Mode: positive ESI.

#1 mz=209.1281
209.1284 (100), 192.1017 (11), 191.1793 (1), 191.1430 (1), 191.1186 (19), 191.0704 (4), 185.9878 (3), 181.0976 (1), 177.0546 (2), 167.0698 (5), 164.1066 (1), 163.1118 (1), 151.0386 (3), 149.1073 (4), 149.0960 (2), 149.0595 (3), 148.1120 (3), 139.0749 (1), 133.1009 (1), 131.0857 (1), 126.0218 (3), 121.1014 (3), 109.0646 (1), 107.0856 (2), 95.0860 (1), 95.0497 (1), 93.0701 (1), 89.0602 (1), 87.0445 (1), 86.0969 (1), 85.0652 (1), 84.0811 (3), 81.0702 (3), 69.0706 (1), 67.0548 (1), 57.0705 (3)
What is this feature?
The ion is C11H17N2O2+. (p = 0.95). RT = 6.2 min.
Peaks: 57.0705 C4H9+ (C7H8N2O2 lost); 67.0548 C5H7+ (C6H10N2O2 lost); 69.0706 C5H9+ (C6H8N2O2 lost); 81.0702 C6H9+ (C5H8N2O2 lost); 84.0811 C5H10N+ (C6H7NO2 lost); 85.0652 C5H9O+ (C6H8N2O lost); 86.0969 C5H12N+ (C6H5NO2 lost); 87.0445 C4H7O2+ (C7H10N2 lost); 93.0701 C7H9+ (C4H8N2O2 lost); 95.0497 C6H7O+ (C5H10N2O lost); 95.0860 C7H11+ (C4H6N2O2 lost); 107.0856 C8H11+ (C3H6N2O2 lost); 109.0646 C7H9O+ (C4H8N2O lost); 121.1014 C9H13+ (C2H4N2O2 lost); 131.0857 C10H11+ (CH6N2O2 lost); 133.1009 C10H13+ (CH4N2O2 lost); 139.0749 C8H11O2+ (C3H6N2 lost); 148.1120 C10H14N+ (CH3NO2 lost); 149.0595 C9H9O2+ (C2H8N2 lost); 149.0960 C10H13O+ (CH4N2O lost); 149.1073 C9H13N2+ (C2H4O2 lost); 164.1066 C10H14NO+ (CH3NO lost); 181.0976 C9H13N2O2+ (C2H4 lost); 191.1186 C11H15N2O+ (H2O lost); 192.1017 C11H14NO2+ (NH3 lost); 209.1284 precursor

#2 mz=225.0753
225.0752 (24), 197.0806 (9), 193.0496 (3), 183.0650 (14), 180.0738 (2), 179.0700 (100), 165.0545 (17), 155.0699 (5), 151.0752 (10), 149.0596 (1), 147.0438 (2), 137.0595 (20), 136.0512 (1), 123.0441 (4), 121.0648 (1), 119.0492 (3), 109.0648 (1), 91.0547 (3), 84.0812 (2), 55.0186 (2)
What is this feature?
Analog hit: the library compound | CC(NC(Cc1ccc(O)cc1)C(=O)O)C(=O)O | [M+H]+ | delta -29.0265 | -CH3N. Likely C11H12O5, observed as [M+H]+. Treat the relationship as a lead only. RT = 6.2 min.
Peaks: 119.0492 C8H7O+ (C3H6O4 lost); 121.0648 C8H9O+ (C3H4O4 lost); 123.0441 C7H7O2+ (C4H6O3 lost); 137.0595 C8H9O2+ (C3H4O3 lost); 147.0438 C9H7O2+ (C2H6O3 lost); 151.0752 C9H11O2+ (C2H2O3 lost); 165.0545 C9H9O3+ (C2H4O2 lost); 179.0700 C10H11O3+ (CH2O2 lost); 225.0752 precursor

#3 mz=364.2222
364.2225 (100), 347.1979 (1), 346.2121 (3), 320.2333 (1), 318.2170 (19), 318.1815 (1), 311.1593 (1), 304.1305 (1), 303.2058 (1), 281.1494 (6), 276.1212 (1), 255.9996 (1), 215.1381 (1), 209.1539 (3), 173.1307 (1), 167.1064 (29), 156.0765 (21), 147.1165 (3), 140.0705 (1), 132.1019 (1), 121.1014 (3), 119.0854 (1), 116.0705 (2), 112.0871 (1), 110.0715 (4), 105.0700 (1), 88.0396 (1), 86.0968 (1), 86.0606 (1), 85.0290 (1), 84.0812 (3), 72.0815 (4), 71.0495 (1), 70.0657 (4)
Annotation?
Ion C19H30N3O4+, likely [M+H]+ of C19H29N3O4; structure open. (p = 0.85). RT = 6.2 min.
Peaks: 70.0657 C4H8N+; 72.0815 C4H10N+; 84.0812 C5H10N+; 86.0968 C5H12N+; 110.0715 C5H8N3+; 116.0705 C5H10NO2+; 121.1014 C9H13+; 147.1165 C11H15+; 156.0765 C6H10N3O2+; 167.1064 C10H15O2+ (C9H15N3O2 lost); 209.1539 C13H21O2+ (C6H9N3O2 lost); 281.1494 C14H21N2O4+ (C5H9N lost); 318.1815 C17H24N3O3+ (C2H6O lost); 318.2170 C18H28N3O2+ (CH2O2 lost); 320.2333 C18H30N3O2+ (CO2 lost); 346.2121 C19H28N3O3+ (H2O lost); 364.2225 precursor

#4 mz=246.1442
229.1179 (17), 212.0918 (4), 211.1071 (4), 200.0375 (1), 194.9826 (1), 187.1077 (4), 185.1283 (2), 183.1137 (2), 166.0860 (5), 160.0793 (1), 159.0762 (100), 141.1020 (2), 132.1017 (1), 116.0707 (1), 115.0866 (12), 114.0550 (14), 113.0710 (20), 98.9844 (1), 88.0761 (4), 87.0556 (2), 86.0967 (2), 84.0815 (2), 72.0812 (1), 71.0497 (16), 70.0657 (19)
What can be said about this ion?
Ion C10H20N3O4+, likely [M+H]+ of C10H19N3O4; structure open. Class: Carboxylic acids and derivatives. (p = 0.91). RT = 6.2 min.
Peaks: 70.0657 C4H8N+ (C6H12N2O4 lost); 71.0497 C4H7O+ (C6H13N3O3 lost); 88.0761 C4H10NO+ (C6H10N2O3 lost); 113.0710 C5H9N2O+ (C5H11NO3 lost); 114.0550 C5H8NO2+ (C5H12N2O2 lost); 115.0866 C5H11N2O+ (C5H9NO3 lost); 159.0762 C6H11N2O3+ (C4H9NO lost); 166.0860 C9H12NO2+ (CH8N2O2 lost); 229.1179 C10H17N2O4+ (NH3 lost)

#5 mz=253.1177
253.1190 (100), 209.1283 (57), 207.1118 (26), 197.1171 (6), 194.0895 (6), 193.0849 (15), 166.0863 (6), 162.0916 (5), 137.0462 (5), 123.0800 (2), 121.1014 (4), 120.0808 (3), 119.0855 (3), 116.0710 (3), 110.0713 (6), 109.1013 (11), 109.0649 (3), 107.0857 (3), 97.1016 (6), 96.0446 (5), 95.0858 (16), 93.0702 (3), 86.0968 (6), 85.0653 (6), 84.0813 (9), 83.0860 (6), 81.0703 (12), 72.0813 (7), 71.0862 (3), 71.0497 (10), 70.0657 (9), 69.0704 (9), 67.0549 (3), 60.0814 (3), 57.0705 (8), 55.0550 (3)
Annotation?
The ion is C12H17N2O4+. (p = 0.98). RT = 6.2 min.
Peaks: 55.0550 C4H7+ (C8H10N2O4 lost); 57.0705 C4H9+ (C8H8N2O4 lost); 60.0814 C3H10N+ (C9H7NO4 lost); 67.0549 C5H7+ (C7H10N2O4 lost); 69.0704 C5H9+ (C7H8N2O4 lost); 70.0657 C4H8N+ (C8H9NO4 lost); 71.0497 C4H7O+ (C8H10N2O3 lost); 71.0862 C5H11+ (C7H6N2O4 lost); 72.0813 C4H10N+ (C8H7NO4 lost); 81.0703 C6H9+ (C6H8N2O4 lost); 83.0860 C6H11+ (C6H6N2O4 lost); 84.0813 C5H10N+ (C7H7NO4 lost); 85.0653 C5H9O+ (C7H8N2O3 lost); 86.0968 C5H12N+ (C7H5NO4 lost); 93.0702 C7H9+ (C5H8N2O4 lost); 95.0858 C7H11+ (C5H6N2O4 lost); 96.0446 C5H6NO+ (C7H11NO3 lost); 97.1016 C7H13+ (C5H4N2O4 lost); 107.0857 C8H11+ (C4H6N2O4 lost); 109.0649 C7H9O+ (C5H8N2O3 lost); 109.1013 C8H13+ (C4H4N2O4 lost); 116.0710 C5H10NO2+ (C7H7NO2 lost); 119.0855 C9H11+ (C3H6N2O4 lost); 120.0808 C8H10N+ (C4H7NO4 lost); 121.1014 C9H13+ (C3H4N2O4 lost); 123.0800 C8H11O+ (C4H6N2O3 lost); 162.0916 C10H12NO+ (C2H5NO3 lost); 166.0863 C9H12NO2+ (C3H5NO2 lost); 197.1171 C11H17O3+ (CN2O lost); 209.1283 C11H17N2O2+ (CO2 lost); 253.1190 precursor

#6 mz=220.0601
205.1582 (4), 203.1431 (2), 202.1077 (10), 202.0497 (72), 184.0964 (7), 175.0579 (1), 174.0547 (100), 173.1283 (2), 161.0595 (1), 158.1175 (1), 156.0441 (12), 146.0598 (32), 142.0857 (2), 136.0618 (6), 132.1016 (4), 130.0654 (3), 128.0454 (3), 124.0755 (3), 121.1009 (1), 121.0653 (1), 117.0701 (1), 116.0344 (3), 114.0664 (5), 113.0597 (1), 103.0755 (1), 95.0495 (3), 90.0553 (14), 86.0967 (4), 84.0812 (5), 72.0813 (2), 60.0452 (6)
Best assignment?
The ion is C11H10NO4+. (p = 1.00). RT = 6.2 min.
Ranked candidates for C11H11NO5 [M+H-H2O]+: 0.41 O=C(O)CCC(=O)Nc1ccccc1C(=O)O; 0.59 none of these
Peaks: 146.0598 C9H8NO+ (C2H2O3 lost); 156.0441 C10H6NO+ (CH2O2 + H2O lost); 174.0547 C10H8NO2+ (CH2O2 lost); 202.0497 C11H8NO3+ (H2O lost)

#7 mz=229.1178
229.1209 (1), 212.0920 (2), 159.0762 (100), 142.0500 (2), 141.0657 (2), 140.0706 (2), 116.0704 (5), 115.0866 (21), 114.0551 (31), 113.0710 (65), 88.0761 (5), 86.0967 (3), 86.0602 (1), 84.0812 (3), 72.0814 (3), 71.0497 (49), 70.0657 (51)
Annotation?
The ion is C10H17N2O4+. (p = 0.98) May be an in-source fragment of scan 4. RT = 6.2 min.
Peaks: 70.0657 C4H8N+ (C6H9NO4 lost); 71.0497 C4H7O+ (C6H10N2O3 lost); 88.0761 C4H10NO+ (C6H7NO3 lost); 113.0710 C5H9N2O+ (C5H8O3 lost); 114.0551 C5H8NO2+ (C5H9NO2 lost); 115.0866 C5H11N2O+ (C5H6O3 lost); 116.0704 C5H10NO2+ (C5H7NO2 lost); 159.0762 C6H11N2O3+ (C4H6O lost); 229.1209 precursor

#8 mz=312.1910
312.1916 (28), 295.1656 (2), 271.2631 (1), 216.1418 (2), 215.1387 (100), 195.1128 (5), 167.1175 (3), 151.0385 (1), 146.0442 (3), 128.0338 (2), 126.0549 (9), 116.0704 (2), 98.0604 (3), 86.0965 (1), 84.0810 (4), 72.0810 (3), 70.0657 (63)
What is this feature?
Ion C15H26N3O4+, likely [M+H]+ of C15H25N3O4; structure open. Class: Polypeptides. (p = 0.97). RT = 6.2 min.
Ranked candidates for C15H25N3O4 [M+H]+: 0.39 Pro-Pro-Val, CC(C)C(NC(=O)C1CCCN1C(=O)C1CCCN1)C(=O)O; 0.11 Val-pro-pro, CC(C)C(N)C(=O)N1CCCC1C(=O)N1CCCC1C(=O)O; 0.07 Pro-Val-Pro, CC(C)C(NC(=O)C1CCCN1)C(=O)N1CCCC1C(=O)O; 0.43 none of these
Peaks: 70.0657 C4H8N+; 126.0549 C6H8NO2+ (C9H18N2O2 lost); 195.1128 C10H15N2O2+ (C5H11NO2 lost); 215.1387 C10H19N2O3+ (C5H7NO lost); 312.1916 precursor

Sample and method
Sample origin: Mus musculus
Study design: Study of the effect of hyperoside (hyperin) on lipid metabolism in high-fat diet fed mice, using a multi-omics strategy including metabolomics, transcriptomics and gut flora analysis.
Treatment: high-fat diet
Dataset: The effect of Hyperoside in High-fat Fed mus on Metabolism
Tags: hyperin, intestinal flora, transcriptomics, metabolomics
MassIVE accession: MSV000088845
